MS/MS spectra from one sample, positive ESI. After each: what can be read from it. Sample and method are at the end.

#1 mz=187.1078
Dominant, >50%: m/z 70.065 [C4H8N+]
Major, 20-50%: m/z 72.081 [C4H10N+]	126.091 [C7H12NO+ (CH3NO2 lost)]	187.108 [C8H15N2O3+ precursor]
Minor, 5-20%: m/z 71.069	84.081 [C5H10N+]	100.076 [C5H10NO+ (C3H5NO2 lost)]	130.086 [C6H12NO2+ (C2H3NO lost)]	171.149
Trace, <5%: m/z 116.071 [C5H10NO2+ (C3H5NO lost)]	116.952	117.102	119.975
ID: C8H15N2O3+; most likely C8H14N2O3 as [M+H]+. No structure assigned. Estimated probability 0.92. Observed at 18 s.
Ranked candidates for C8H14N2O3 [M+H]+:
- H-pro-ala-oh, CC(NC(=O)C1CCCN1)C(=O)O (0.10)
- none of these (0.90)

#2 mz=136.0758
Dominant, >50%: m/z 91.054 [C7H7+ (CH3NO lost)]	119.049 [C8H7O+ (NH3 lost)]	136.076 [C8H10NO+ precursor]
Minor, 5-20%: m/z 92.057	120.053
Trace, <5%: m/z 87.100	94.040	110.035	118.065 [C8H8N+ (H2O lost)]
ID: The ion is C8H10NO+. Possibly formed in the source. Estimated probability 1.00. Observed at 21 s.

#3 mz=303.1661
Dominant, >50%: m/z 72.081 [C4H10N+]
Major, 20-50%: m/z 86.096 [C5H12N+]	110.071 [C5H8N3+]	129.102 [C6H13N2O+]	133.061 [C4H9N2O3+]	143.118 [C7H15N2O+]
Minor, 5-20%: m/z 70.065 [C4H8N+]	87.055 [C3H7N2O+]	141.066 [C6H9N2O2+]	147.077 [C5H11N2O3+]	157.097 [C7H13N2O2+]	159.076 [C6H11N2O3+]	175.108 [C7H15N2O3+]	229.118 [C10H17N2O4+ (C2H6N2O lost)]
ID: C12H23N4O5+; most likely C12H22N4O5 as [M+H]+. No structure assigned. Estimated probability 0.95. Observed at 23 s.

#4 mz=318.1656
Dominant, >50%: m/z 72.081 [C4H10N+]	86.096 [C5H12N+]
Major, 20-50%: m/z 187.071 [C7H11N2O4+]	201.087 [C8H13N2O4+]	201.123 [C9H17N2O3+]	215.138 [C10H19N2O3+]	229.118 [C10H17N2O4+ (C3H7NO2 lost)]
Minor, 5-20%: m/z 84.045 [C4H6NO+]	84.081 [C5H10N+]	102.055 [C4H8NO2+]	129.102 [C6H13N2O+]	147.076 [C5H11N2O3+]	157.133 [C8H17N2O+]	243.134 [C11H19N2O4+ (C2H5NO2 lost)]
ID: C13H24N3O6+; most likely C13H23N3O6 as [M+H]+. No structure assigned. Estimated probability 0.97. Observed at 24 s.

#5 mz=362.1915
Dominant, >50%: m/z 86.096 [C5H12N+]
Major, 20-50%: m/z 215.139 [C10H19N2O3+]	231.097 [C9H15N2O5+]	243.134 [C11H19N2O4+]
Minor, 5-20%: m/z 70.065 [C4H8N+]	72.081 [C4H10N+]	84.044 [C4H6NO+]	87.100	102.055 [C4H8NO2+]	120.066 [C4H10NO3+]	213.087 [C9H13N2O4+]	344.181 [C15H26N3O6+ (H2O lost)]
Trace, <5%: m/z 90.976	244.137
ID: C15H28N3O7+; most likely C15H27N3O7 as [M+H]+. No structure assigned. Likely class: Polypeptides. Estimated probability 0.97. Observed at 34 s.
Ranked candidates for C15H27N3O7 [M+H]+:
- Ile-Glu-Thr, CCC(C)C(N)C(=O)NC(CCC(=O)O)C(=O)NC(C(=O)O)C(C)O (0.25)
- Leu-Glu-Thr, CC(C)CC(N)C(=O)NC(CCC(=O)O)C(=O)NC(C(=O)O)C(C)O (0.05)
- none of these (0.70)

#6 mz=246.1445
Dominant, >50%: m/z 86.096 [C5H12N+]	87.055 [C3H7N2O+]	141.102 [C7H13N2O+]	166.086 [C9H12NO2+ (CH8N2O2 lost)]	187.108 [C8H15N2O3+ (C2H5NO lost)]	212.092
Major, 20-50%: m/z 88.039 [C3H6NO2+]	114.091 [C6H12NO+]	116.071 [C5H10NO2+]	132.102 [C6H14NO2+]	201.123 [C9H17N2O3+ (CH3NO lost)]	229.118 [C10H17N2O4+ (NH3 lost)]
Minor, 5-20%: m/z 110.024 [C5H4NO2+]	200.140 [C9H18N3O2+ (CH2O2 lost)]
ID: C10H20N3O4+; most likely C10H19N3O4 as [M+H]+. No structure assigned. Estimated probability 0.96. Observed at 35 s.
Ranked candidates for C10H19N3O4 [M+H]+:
- Asparaginyl-Isoleucine, CCC(C)C(NC(=O)C(N)CC(N)=O)C(=O)O (0.18)
- Asn-Leu, CC(C)CC(NC(=O)C(N)CC(N)=O)C(=O)O (0.04)
- none of these (0.78)

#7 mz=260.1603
Dominant, >50%: m/z 86.096 [C5H12N+]	132.102 [C6H14NO2+]	197.129 [C10H17N2O2+ (CH5NO2 lost)]	242.150 [C11H20N3O3+ (H2O lost)]	243.133 [C11H19N2O4+ (NH3 lost)]
Major, 20-50%: m/z 83.060 [C4H7N2+]	84.044 [C4H6NO+]	143.118 [C7H15N2O+]
Minor, 5-20%: m/z 70.065 [C4H8N+]	129.066 [C5H9N2O2+]	196.145 [C10H18N3O+ (CH2O2 + H2O lost)]	214.143	237.908	243.153
ID: C11H22N3O4+; most likely C11H21N3O4 as [M+H]+. No structure assigned. Likely class: Carboxylic acids and derivatives. Estimated probability 0.97. Observed at 36 s.
Ranked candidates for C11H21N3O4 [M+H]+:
- Gln-Ile, CCC(C)C(NC(=O)C(N)CCC(N)=O)C(=O)O (0.10)
- Gln-Leu, CC(C)CC(NC(=O)C(N)CCC(N)=O)C(=O)O (0.06)
- none of these (0.84)

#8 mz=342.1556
Dominant, >50%: m/z 110.071 [C5H8N3+]
Minor, 5-20%: m/z 70.065 [C4H8N+]	86.096 [C5H12N+]	111.074	116.071 [C5H10NO2+]	133.061 [C4H9N2O3+]	156.077 [C6H10N3O2+]	188.070 [C11H10NO2+]	211.108 [C10H15N2O3+]	324.145 [C17H18N5O2+ (H2O lost)]	342.155 [C17H20N5O3+ precursor]
Trace, <5%: m/z 105.034	267.149	305.365
ID: The ion is C17H20N5O3+. Estimated probability 1.00. Observed at 38 s.

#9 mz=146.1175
Dominant, >50%: m/z 86.096 [C5H12N+ (C2H4O2 lost)]	100.112 [C6H14N+ (CH2O2 lost)]
Major, 20-50%: m/z 84.044 [C4H6NO+ (C3H10O lost)]	84.081 [C5H10N+ (C2H6O2 lost)]	130.050
Minor, 5-20%: m/z 72.081 [C4H10N+ (C3H6O2 lost)]	87.100	88.952	101.116	102.055 [C4H8NO2+ (C3H8 lost)]	118.035	123.965	128.019	130.086 [C6H12NO2+ (CH4 lost)]
ID: The ion is C7H16NO2+. Likely class: Carboxylic acids and derivatives. Estimated probability 1.00. Observed at 46 s.

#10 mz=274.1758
Dominant, >50%: m/z 129.102 [C6H13N2O+]
Major, 20-50%: m/z 72.081 [C4H10N+]
Minor, 5-20%: m/z 86.096 [C5H12N+]	118.086 [C5H12NO2+]	130.106	157.097 [C7H13N2O2+]	211.110	232.928
Trace, <5%: m/z 61.916	90.976	109.149	111.930	152.895	219.096
ID: C12H24N3O4+; most likely C12H23N3O4 as [M+H]+. No structure assigned. Estimated probability 0.98. Observed at 48 s.
Ranked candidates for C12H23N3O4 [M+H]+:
- Gly-Val-Val, CC(C)C(NC(=O)C(NC(=O)CN)C(C)C)C(=O)O (0.45)
- Val-Gly-Val, CC(C)C(N)C(=O)NCC(=O)NC(C(=O)O)C(C)C (0.05)
- none of these (0.50)

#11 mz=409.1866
Dominant, >50%: m/z 188.071 [C11H10NO2+]
Major, 20-50%: m/z 205.097 [C11H13N2O2+]
Minor, 5-20%: m/z 146.060 [C9H8NO+]	189.074
Trace, <5%: m/z 144.081
ID: The ion is C22H25N4O4+. Estimated probability 0.99. Observed at 63 s.
Ranked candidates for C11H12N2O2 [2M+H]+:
- Tryptophan, NC(Cc1c[nH]c2ccccc12)C(=O)O (0.30)
- none of these (0.70)

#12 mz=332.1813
Dominant, >50%: m/z 72.081 [C4H10N+]	173.092 [C7H13N2O3+]	201.087 [C8H13N2O4+]
Major, 20-50%: m/z 102.055 [C4H8NO2+]	155.081 [C7H11N2O2+]	187.108 [C8H15N2O3+]
Minor, 5-20%: m/z 86.096 [C5H12N+]	118.086 [C5H12NO2+]	132.102 [C6H14NO2+]	149.060 [C9H9O2+]	169.097 [C8H13N2O2+]	215.102 [C9H15N2O4+]	233.113 [C9H17N2O5+ (C5H9NO lost)]	243.134 [C11H19N2O4+ (C3H7NO2 lost)]
ID: C14H26N3O6+; most likely C14H25N3O6 as [M+H]+. No structure assigned. Estimated probability 0.99. Observed at 69 s.

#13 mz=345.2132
Dominant, >50%: m/z 72.081 [C4H10N+]	186.124 [C8H16N3O2+]
Major, 20-50%: m/z 86.096 [C5H12N+]	141.102 [C7H13N2O+]	201.123 [C9H17N2O3+]	214.118 [C9H16N3O3+]
Minor, 5-20%: m/z 80.948	89.060 [C4H9O2+]	127.086 [C6H11N2O+]	133.086 [C6H13O3+]	155.118 [C8H15N2O+]	169.097 [C8H13N2O2+]	187.127	200.140 [C9H18N3O2+]
ID: C15H29N4O5+; most likely C15H28N4O5 as [M+H]+. No structure assigned. Estimated probability 0.95. Observed at 126 s.
Ranked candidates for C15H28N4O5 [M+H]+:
- Asn-Val-Ile, CCC(C)C(NC(=O)C(NC(=O)C(N)CC(N)=O)C(C)C)C(=O)O (0.11)
- Asn-Val-Leu, CC(C)CC(NC(=O)C(NC(=O)C(N)CC(N)=O)C(C)C)C(=O)O (0.05)
- none of these (0.84)

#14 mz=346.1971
Dominant, >50%: m/z 86.096 [C5H12N+]
Major, 20-50%: m/z 229.118 [C10H17N2O4+]
Minor, 5-20%: m/z 72.081 [C4H10N+]	87.100	118.086 [C5H12NO2+]	183.113 [C9H15N2O2+]	187.108 [C8H15N2O3+]	201.123 [C9H17N2O3+]	233.113 [C9H17N2O5+]
Trace, <5%: m/z 69.070 [C5H9+]	234.116
ID: C15H28N3O6+; most likely C15H27N3O6 as [M+H]+. No structure assigned. Likely class: Polypeptides. Estimated probability 0.99. Observed at 131 s.
Ranked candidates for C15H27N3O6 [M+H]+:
- Ile-Asp-Val, CCC(C)C(N)C(=O)NC(CC(=O)O)C(=O)NC(C(=O)O)C(C)C (0.48)
- Leu-Asp-Val, CC(C)CC(N)C(=O)NC(CC(=O)O)C(=O)NC(C(=O)O)C(C)C (0.17)
- none of these (0.35)

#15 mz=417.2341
Dominant, >50%: m/z 72.081 [C4H10N+]	86.096 [C5H12N+]
Major, 20-50%: m/z 201.123 [C9H17N2O3+]	229.118 [C10H17N2O4+]
Minor, 5-20%: m/z 55.055 [C4H7+]	70.065 [C4H8N+]	90.977	129.102 [C6H13N2O+]	132.102 [C6H14NO2+]	141.066 [C6H9N2O2+]	143.118 [C7H15N2O+]	159.076 [C6H11N2O3+]	187.071 [C7H11N2O4+]	231.170 [C11H23N2O3+]
ID: C18H33N4O7+; most likely C18H32N4O7 as [M+H]+. No structure assigned. Estimated probability 0.97. Observed at 136 s.

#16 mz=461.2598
Dominant, >50%: m/z 86.096 [C5H12N+]
Major, 20-50%: m/z 173.129 [C8H17N2O2+]	201.124 [C9H17N2O3+]	261.144 [C11H21N2O5+]
Minor, 5-20%: m/z 70.065 [C4H8N+]	72.081 [C4H10N+]	74.060 [C3H8NO+]	115.952	129.102 [C6H13N2O+]	147.076 [C5H11N2O3+]	148.060 [C5H10NO4+]	215.139 [C10H19N2O3+]	276.859	343.713
ID: C20H37N4O8+; most likely C20H36N4O8 as [M+H]+. No structure assigned. Estimated probability 0.96. Observed at 141 s.

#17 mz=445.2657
Dominant, >50%: m/z 72.081 [C4H10N+]	86.096 [C5H12N+]
Major, 20-50%: m/z 217.154 [C10H21N2O3+]	229.118 [C10H17N2O4+]
Minor, 5-20%: m/z 183.113 [C9H15N2O2+]	187.108 [C8H15N2O3+]	201.123 [C9H17N2O3+]	215.103 [C9H15N2O4+]
Trace, <5%: m/z 55.055	73.084	87.100	132.102	243.133 [C11H19N2O4+]	328.186 [C15H26N3O5+]
ID: C20H37N4O7+; most likely C20H36N4O7 as [M+H]+. No structure assigned. Likely class: Polypeptides. Estimated probability 0.96. Observed at 149 s.
Ranked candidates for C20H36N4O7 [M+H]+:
- CC(C)CC(N)C(=O)NC(CC(=O)O)C(=O)NC(C(=O)NC(C(=O)O)C(C)C)C(C)C (in silico) (0.07)
- CCC(C)C(N)C(=O)NC(CC(=O)O)C(=O)NC(C(=O)NC(C(=O)O)C(C)C)C(C)C (in silico) (0.04)
- none of these (0.89)

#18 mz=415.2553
Dominant, >50%: m/z 86.096 [C5H12N+]	173.128 [C8H17N2O2+]	201.123 [C9H17N2O3+]
Major, 20-50%: m/z 70.065 [C4H8N+]	72.081 [C4H10N+]	116.071 [C5H10NO2+]	215.139 [C10H19N2O3+]	247.111
Minor, 5-20%: m/z 89.060 [C4H9O2+]	143.118 [C7H15N2O+]	159.113 [C7H15N2O2+]	174.132	187.108 [C8H15N2O3+]	300.191 [C14H26N3O4+]
ID: C19H35N4O6+; most likely C19H34N4O6 as [M+H]+. No structure assigned. Estimated probability 0.98. Observed at 150 s.
Ranked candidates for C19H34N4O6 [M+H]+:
- CC(C)CC(N)C(=O)NC(CO)C(=O)NC(C(=O)N1CCCC1C(=O)O)C(C)C (in silico) (0.08)
- CCC(C)C(N)C(=O)NC(CO)C(=O)NC(C(=O)N1CCCC1C(=O)O)C(C)C (in silico) (0.04)
- none of these (0.88)

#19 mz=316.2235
Dominant, >50%: m/z 86.096 [C5H12N+]	157.133 [C8H17N2O+]
Major, 20-50%: m/z 102.091 [C5H12NO+]	185.129 [C9H17N2O2+]
Minor, 5-20%: m/z 91.891	109.101 [C8H13+]	132.102 [C6H14NO2+]	158.137
Trace, <5%: m/z 123.117	175.910	221.978
ID: C15H30N3O4+; most likely C15H29N3O4 as [M+H]+. No structure assigned. Estimated probability 0.95. Observed at 151 s.
Ranked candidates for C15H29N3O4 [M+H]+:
- Leu-Ala-Leu, CC(C)CC(N)C(=O)NC(C)C(=O)NC(CC(C)C)C(=O)O (0.13)
- none of these (0.87)

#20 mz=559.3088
Dominant, >50%: m/z 86.096 [C5H12N+]	200.139 [C9H18N3O2+]	228.134 [C10H18N3O3+]
Major, 20-50%: m/z 72.081 [C4H10N+]	87.055 [C3H7N2O+]	155.118 [C8H15N2O+]	183.113 [C9H15N2O2+]	187.108 [C8H15N2O3+]	211.108 [C10H15N2O3+]	343.161 [C14H23N4O6+]
Minor, 5-20%: m/z 70.065 [C4H8N+]	141.102 [C7H13N2O+]	201.143	215.102 [C9H15N2O4+]
ID: C24H43N6O9+; most likely C24H42N6O9 as [M+H]+. No structure assigned. Estimated probability 0.99. Observed at 155 s.
Ranked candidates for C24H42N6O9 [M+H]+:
- CC(C)CC(NC(=O)C(N)CC(N)=O)C(=O)NC(CC(=O)O)C(=O)NC(C(=O)NC(C(=O)O)C(C)C)C(C)C (in silico) (0.18)
- none of these (0.82)

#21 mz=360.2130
Dominant, >50%: m/z 86.096 [C5H12N+]	201.123 [C9H17N2O3+]
Major, 20-50%: m/z 200.140 [C9H18N3O2+]	229.118 [C10H17N2O4+]
Minor, 5-20%: m/z 70.065 [C4H8N+]	116.071 [C5H10NO2+]	132.081 [C9H10N+]	132.102 [C6H14NO2+]	183.113 [C9H15N2O2+]	187.086 [C11H11N2O+]	202.127	216.113	244.108 [C13H14N3O2+]	247.128 [C10H19N2O5+]
ID: C16H30N3O6+; most likely C16H29N3O6 as [M+H]+. No structure assigned. Estimated probability 0.96. Observed at 155 s.

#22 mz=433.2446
Dominant, >50%: m/z 116.071 [C5H10NO2+]	120.081 [C8H10N+]
Major, 20-50%: m/z 143.118 [C7H15N2O+]	171.113 [C8H15N2O2+]	263.138 [C14H19N2O3+]
Minor, 5-20%: m/z 70.065 [C4H8N+]	72.081 [C4H10N+]	86.096 [C5H12N+]	90.977	91.891	121.084	220.935	264.142	318.181 [C17H24N3O3+]
ID: C22H33N4O5+; most likely C22H32N4O5 as [M+H]+. No structure assigned. Likely class: Polypeptides. Estimated probability 0.96. Observed at 162 s.
Ranked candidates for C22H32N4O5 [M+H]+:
- CC(N)C(=O)NC(C(=O)NC(Cc1ccccc1)C(=O)N1CCCC1C(=O)O)C(C)C (in silico) (0.14)
- none of these (0.86)

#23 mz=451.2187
Dominant, >50%: m/z 120.081 [C8H10N+]
Major, 20-50%: m/z 86.096 [C5H12N+]	143.118 [C7H15N2O+]
Minor, 5-20%: m/z 70.065 [C4H8N+]	121.084	132.102 [C6H14NO2+]	171.113 [C8H15N2O2+]	281.113 [C13H17N2O5+]
Trace, <5%: m/z 282.115
ID: C21H31N4O7+; most likely C21H30N4O7 as [M+H]+. No structure assigned. Estimated probability 0.98. Observed at 167 s.

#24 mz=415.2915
Dominant, >50%: m/z 86.096 [C5H12N+]
Major, 20-50%: m/z 72.081 [C4H10N+]	143.118 [C7H15N2O+]	171.113 [C8H15N2O2+]	245.186 [C12H25N2O3+]
Minor, 5-20%: m/z 71.086 [C5H11+]	80.948	90.977	239.175 [C13H23N2O2+]	246.189	284.196 [C14H26N3O3+]
Trace, <5%: m/z 89.060	132.102 [C6H14NO2+]	262.953
ID: C20H39N4O5+; most likely C20H38N4O5 as [M+H]+. No structure assigned. Estimated probability 0.95. Observed at 170 s.

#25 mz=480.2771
Dominant, >50%: m/z 126.022 [C2H8NO3S+]
Minor, 5-20%: m/z 90.977	91.890	112.048	142.919	161.132 [C12H17+]	192.953	199.149 [C15H19+]	208.064 [C7H14NO4S+]	319.242 [C24H31+]	320.901	337.253 [C24H33O+]	360.386	419.119
ID: The ion is C26H42NO5S+. Estimated probability 0.96. Observed at 200 s.

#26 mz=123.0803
Dominant, >50%: m/z 79.018 [C5H3O+ (C3H8 lost)]	123.080 [C8H11O+ precursor]
Major, 20-50%: m/z 56.965	70.013
Minor, 5-20%: m/z 61.008	81.070 [C6H9+ (C2H2O lost)]	83.060	88.023	91.891	95.086 [C7H11+ (CO lost)]	96.044	100.024
Trace, <5%: m/z 75.948	82.014
ID: The ion is C8H11O+. Possibly formed in the source. Estimated probability 1.00. Observed at 202 s.

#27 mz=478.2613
Dominant, >50%: m/z 126.022 [C2H8NO3S+]
Major, 20-50%: m/z 197.133 [C15H17+]	307.242 [C23H31+]
Minor, 5-20%: m/z 107.085 [C8H11+]	119.086 [C9H11+]	145.101 [C11H13+]	159.117 [C12H15+]	171.117 [C13H15+]	199.148 [C15H19+]	213.164 [C16H21+]	224.058 [C7H14NO5S+]	253.195 [C19H25+]	335.236 [C24H31O+]	478.261 [C26H40NO5S+ precursor]
ID: The ion is C26H40NO5S+. Possibly formed in the source. Estimated probability 0.93. Observed at 205 s.

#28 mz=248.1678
Dominant, >50%: m/z 135.117 [C10H15+]	153.127 [C10H17O+ (C2H9NOS lost)]	231.141 [C12H23O2S+ (NH3 lost)]
Major, 20-50%: m/z 61.011 [C2H5S+]	69.070 [C5H9+]	97.065 [C6H9O+]	124.087
Minor, 5-20%: m/z 93.070 [C7H9+]	101.060 [C5H9O2+]	107.086 [C8H11+]	160.112	171.138 [C10H19O2+ (C2H7NS lost)]	202.123	206.118
ID: The ion is C12H26NO2S+. Estimated probability 0.98. Observed at 217 s.

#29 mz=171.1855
Dominant, >50%: m/z 100.112 [C6H14N+ (C4H9N lost)]
Major, 20-50%: m/z 142.147
Minor, 5-20%: m/z 72.081 [C4H10N+ (C6H13N lost)]	88.953	113.107 [C6H13N2+ (C4H10 lost)]	128.143 [C8H18N+ (C2H5N lost)]	171.186 [C10H23N2+ precursor]
Trace, <5%: m/z 86.096	89.071	101.115
ID: C10H23N2+; most likely C10H22N2 as [M+H]+. No structure assigned. Estimated probability 0.89. Observed at 254 s.
Ranked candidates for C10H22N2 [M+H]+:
- N,N,N',N'-tetraethylethene-1,2-diamine, CCN(C=CN(CC)CC)CC (0.17)
- none of these (0.83)

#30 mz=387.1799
Dominant, >50%: m/z 105.070 [C8H9+]
Major, 20-50%: m/z 85.028 [C4H5O2+]
Minor, 5-20%: m/z 91.891	106.073	121.065 [C8H9O+]
Trace, <5%: m/z 69.034	103.039	145.049	204.893	303.346
ID: Tentative composition C22H27O6+. Estimated probability 0.73. Observed at 266 s.

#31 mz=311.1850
Dominant, >50%: m/z 209.117 [C12H17O3+]	237.112 [C13H17O4+ (C4H10O lost)]
Minor, 5-20%: m/z 57.070 [C4H9+]	111.044 [C6H7O2+]	153.055 [C8H9O3+]	210.121	238.115	248.900	255.122 [C13H19O5+ (C4H8 lost)]	293.174 [C17H25O4+ (H2O lost)]	311.185 [C17H27O5+ precursor]
Trace, <5%: m/z 84.960	90.976	181.050
ID: Tentative composition C17H27O5+. Estimated probability 0.83. Observed at 272 s.

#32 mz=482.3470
Dominant, >50%: m/z 411.289 [C27H39O3+ (H9NO3 lost)]
Major, 20-50%: m/z 253.195 [C19H25+]	412.292	429.299 [C27H41O4+ (2 H2O + NH3 lost)]
Minor, 5-20%: m/z 95.086 [C7H11+]	133.101 [C10H13+]	145.101 [C11H13+]	147.117 [C11H15+]	159.117 [C12H15+]	213.164 [C16H21+]	227.179 [C17H23+]	281.226	393.278 [C27H37O2+ (H11NO4 lost)]	430.303
ID: C27H48NO6+; most likely C27H44O6 as [M+NH4]+. No structure assigned. Estimated probability 0.99. Observed at 272 s.

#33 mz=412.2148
Dominant, >50%: m/z 122.027 [C3H8NO2S+]
Major, 20-50%: m/z 164.037 [C5H10NO3S+]
Minor, 5-20%: m/z 76.022 [C2H6NS+]	81.070 [C6H9+]	90.977	91.054 [C7H7+]	105.070 [C8H9+]	107.085 [C8H11+]	118.032 [C4H8NOS+]	119.086 [C9H11+]	123.031	133.101 [C10H13+]	146.027 [C5H8NO2S+]	189.164 [C14H21+]
ID: C21H34NO5S+; most likely C21H33NO5S as [M+H]+. No structure assigned. Likely class: Carboxylic acids and derivatives. Estimated probability 0.91. Observed at 295 s.
Ranked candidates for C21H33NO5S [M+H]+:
- CCCCCCCC=CC=CC=CC(CC(=O)O)SCC(NC(C)=O)C(=O)O (in silico) (0.14)
- CCCCCC=CC=CC=CC(CCCC(=O)O)SCC(NC(C)=O)C(=O)O (in silico) (0.03)
- none of these (0.83)

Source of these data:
Sample origin: Mus sp.
Mass spectrometer: Q Exactive
Preparation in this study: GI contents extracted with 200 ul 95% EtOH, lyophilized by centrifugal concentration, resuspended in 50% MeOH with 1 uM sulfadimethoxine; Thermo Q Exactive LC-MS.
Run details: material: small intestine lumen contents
Data set: Mice GI lumen contents
